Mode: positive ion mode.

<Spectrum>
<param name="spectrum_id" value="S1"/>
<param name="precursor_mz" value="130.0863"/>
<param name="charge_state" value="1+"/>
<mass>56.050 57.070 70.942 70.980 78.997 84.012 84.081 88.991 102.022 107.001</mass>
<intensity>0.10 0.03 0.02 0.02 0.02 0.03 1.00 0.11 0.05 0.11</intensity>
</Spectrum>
Composition C6H12NO2+; not identified further. May be an in-source fragment. Observed at 0.7 min.
Fragment ions: 56.050 C3H6N+ (C3H6O2 lost); 84.081 C5H10N+ (CH2O2 lost)

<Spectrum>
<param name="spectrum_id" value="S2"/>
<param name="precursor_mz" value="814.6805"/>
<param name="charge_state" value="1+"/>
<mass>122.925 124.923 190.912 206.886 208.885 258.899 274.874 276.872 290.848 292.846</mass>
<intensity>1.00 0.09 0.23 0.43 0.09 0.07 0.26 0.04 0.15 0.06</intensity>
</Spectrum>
No annotation. Observed at 0.8 min.

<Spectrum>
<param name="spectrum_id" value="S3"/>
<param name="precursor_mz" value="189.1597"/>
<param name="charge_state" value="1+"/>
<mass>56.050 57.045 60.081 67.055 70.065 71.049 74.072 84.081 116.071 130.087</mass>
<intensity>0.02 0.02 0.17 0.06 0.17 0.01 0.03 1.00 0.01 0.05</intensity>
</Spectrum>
Nepsilon,nepsilon,nepsilon-trimethyllysine, C9H20N2O2, [M+H]+, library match (level 2). SMILES C[N+](C)(C)CCCCC(N)C(=O)[O-]. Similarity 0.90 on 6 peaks. Observed at 0.8 min.
Fragment ions: 56.050 C3H6N+ (C6H15NO2 lost); 60.081 C3H10N+ protonated trimethylamine; 67.055 C5H7+ (C4H14N2O2 lost); 84.081 C5H10N+ (C4H11NO2 lost)

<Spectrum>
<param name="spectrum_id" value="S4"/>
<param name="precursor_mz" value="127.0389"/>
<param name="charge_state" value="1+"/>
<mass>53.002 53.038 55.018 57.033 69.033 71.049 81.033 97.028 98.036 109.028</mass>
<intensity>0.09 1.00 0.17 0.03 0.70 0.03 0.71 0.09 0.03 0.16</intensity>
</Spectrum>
Composition C6H7O3+; not identified further. Class: Pyrans. Observed at 0.8 min.
Fragment ions: 53.002 C3HO+ (C3H6O2 lost); 53.038 C4H5+ (C2H2O3 lost); 55.018 C3H3O+ (C3H4O2 lost); 69.033 C4H5O+ (C2H2O2 lost); 81.033 C5H5O+ (CH2O2 lost); 97.028 C5H5O2+ (CH2O lost); 109.028 C6H5O2+ (H2O lost)

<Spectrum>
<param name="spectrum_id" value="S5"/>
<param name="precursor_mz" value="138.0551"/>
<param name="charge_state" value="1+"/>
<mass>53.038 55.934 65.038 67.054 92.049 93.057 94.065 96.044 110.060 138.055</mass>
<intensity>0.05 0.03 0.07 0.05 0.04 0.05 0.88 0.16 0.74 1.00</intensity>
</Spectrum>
Composition C7H8NO2+; not identified further. Observed at 0.8 min.
Fragment ions: 53.038 C4H5+ (C3H3NO2 lost); 65.038 C5H5+ (C2H3NO2 lost); 67.054 C5H7+ (C2HNO2 lost); 92.049 C6H6N+ (CH2O2 lost); 94.065 C6H8N+ (CO2 lost); 96.044 C5H6NO+ (C2H2O lost); 110.060 C6H8NO+ (CO lost); 138.055 precursor

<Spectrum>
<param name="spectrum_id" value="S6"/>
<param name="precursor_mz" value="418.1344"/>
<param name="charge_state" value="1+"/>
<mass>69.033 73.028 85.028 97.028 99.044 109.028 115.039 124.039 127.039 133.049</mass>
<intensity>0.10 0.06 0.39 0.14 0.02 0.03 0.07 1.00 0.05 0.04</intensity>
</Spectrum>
Composition C17H24NO11+; not identified further. Observed at 0.9 min.
Fragment ions: 69.033 C4H5O+; 73.028 C3H5O2+; 85.028 C4H5O2+; 97.028 C5H5O2+; 115.039 C5H7O3+; 124.039 C6H6NO2+; 127.039 C6H7O3+

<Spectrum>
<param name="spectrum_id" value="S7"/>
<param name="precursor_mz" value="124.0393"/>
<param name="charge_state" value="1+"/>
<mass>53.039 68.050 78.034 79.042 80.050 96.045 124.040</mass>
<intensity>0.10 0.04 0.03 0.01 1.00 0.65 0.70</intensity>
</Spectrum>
Putatively nicotinic acid (C6H5NO2, [M+H]+): O=C(O)c1cccnc1 Alternative with the same formula: Isonicotinic acid (O=C(O)c1ccncc1). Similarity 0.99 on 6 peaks. Possibly an in-source product of S6. Observed at 0.9 min.
Fragment ions: 53.039 C4H5+ (C2HNO2 lost); 68.050 C4H6N+ (C2O2 lost); 78.034 C5H4N+ (CH2O2 lost); 80.050 C5H6N+ (CO2 lost); 96.045 C5H6NO+ (CO lost); 124.040 precursor

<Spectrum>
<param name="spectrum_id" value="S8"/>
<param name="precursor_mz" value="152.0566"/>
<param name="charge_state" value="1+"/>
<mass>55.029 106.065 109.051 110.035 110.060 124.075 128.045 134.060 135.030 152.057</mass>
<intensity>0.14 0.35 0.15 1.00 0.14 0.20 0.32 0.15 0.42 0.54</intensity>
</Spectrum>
Composition C5H6N5O+; not identified further. Class: Imidazopyrimidines. Observed at 0.9 min.
Fragment ions: 55.029 C2H3N2+ (C3H3N3O lost); 109.051 C4H5N4+ (HNCO lost); 110.035 C4H4N3O+ (CH2N2 lost); 135.030 C5H3N4O+ (NH3 lost); 152.057 precursor

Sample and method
Species: Piper
Mass spectrometer: Orbitrap ID-X
Preparation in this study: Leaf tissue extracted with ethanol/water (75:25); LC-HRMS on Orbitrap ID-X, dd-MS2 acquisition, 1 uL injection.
Method: LC-HRMS Orbitrap ID-X, dd-MS2, 1 uL injection
Extract: ethanol/water 75:25
Material: leaf
Study: Piper Plants LC-HRMS Screening
